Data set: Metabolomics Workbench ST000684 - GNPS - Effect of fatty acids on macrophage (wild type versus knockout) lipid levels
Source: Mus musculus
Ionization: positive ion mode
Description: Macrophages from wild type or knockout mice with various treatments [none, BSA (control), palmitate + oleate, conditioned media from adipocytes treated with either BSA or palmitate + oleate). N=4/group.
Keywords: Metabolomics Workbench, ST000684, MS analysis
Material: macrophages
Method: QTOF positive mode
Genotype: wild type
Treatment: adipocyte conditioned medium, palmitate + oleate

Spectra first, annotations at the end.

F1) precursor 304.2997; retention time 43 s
Major | 91.054 [C7H7+]	212.237 [C14H30N+ loss of C7H8]	304.300 [C21H38N+ precursor]
Minor | 58.067	136.112	269.210
F2) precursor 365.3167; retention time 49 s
Major | 292.227 [C18H30NO2+ loss of C4H11N]	365.314 [C22H41N2O2+ precursor]
Minor | 59.064	81.071 [C6H9+]	84.082	88.113	123.116 [C9H15+]	156.101	194.151	222.147 [C13H20NO2+ loss of C9H21N]	226.180 [C13H24NO2+ loss of C9H17N]	264.128	282.143	282.190	320.299	330.249	347.267	348.286
F3) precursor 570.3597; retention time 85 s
Major | 184.073 [C5H15NO4P+]	570.355 [C30H53NO7P+ precursor]
Minor | 59.066	86.099	104.106	124.996	292.187	301.151	302.138	341.171 [C14H30O7P+]	342.184 [C17H29NO4P+]	385.207	385.280	497.348	509.189	510.165	512.383	513.406	552.354
F4) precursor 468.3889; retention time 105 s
Major | 283.176 [C12H27O7+ loss of C12H27N]	342.215	451.365 [C24H51O7+ loss of NH3]	468.389 [C24H54NO7+ precursor]
Minor | 89.060	133.085	177.113	239.152	257.250	301.272	327.289	341.209	408.238	433.337	450.307
F5) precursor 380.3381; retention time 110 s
Major | 102.127	195.121	251.046	320.197	363.310 [C20H43O5+ loss of NH3]	380.337 [C20H46NO5+ precursor]
Minor | 60.083	71.085	89.060	101.105	133.087	149.022	152.061	177.112	233.080	251.086	257.246	279.159	345.172	362.295	363.159	363.271

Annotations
F1 (304.2997): The ion is C21H38N+. Class: Benzene and substituted derivatives. (p = 1.00)
F2 (365.3167): Likely formula C22H40N2O2 ([M+H]+, ion C22H41N2O2+).
Chance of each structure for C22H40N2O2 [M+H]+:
- CCC(C)(CC)C1C(=O)N(C2CC(C)(C)NC(C)(C)C2)C(=O)C1C(C)C, p=0.06
- CCCCCCCCCC1CC(=O)N(C2CC(C)(C)NC(C)(C)C2)C1=O (in silico), p=0.04
- not listed, p=0.90
F3 (570.3597): The ion is C30H53NO7P+. Class: Glycerophospholipids.
F4 (468.3889): Likely formula C24H50O7 ([M+NH4]+, ion C24H54NO7+). Class: Organooxygen compounds. (p = 0.92).
Chance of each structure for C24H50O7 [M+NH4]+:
- Hexaethylene glycol monododecyl ether, CCCCCCCCCCCCOCCOCCOCCOCCOCCOCCO, p=0.33
- CCCCCCCCCCC(C)OCCOCCOCCOCCOCCOCCO (in silico), p=0.04
- CCCCCCCC(CCCC)OCCOCCOCCOCCOCCOCCO, p=0.03
- not listed, p=0.60
F5 (380.3381): The ion is C20H46NO5+. Class: Organooxygen compounds. (p = 0.99)
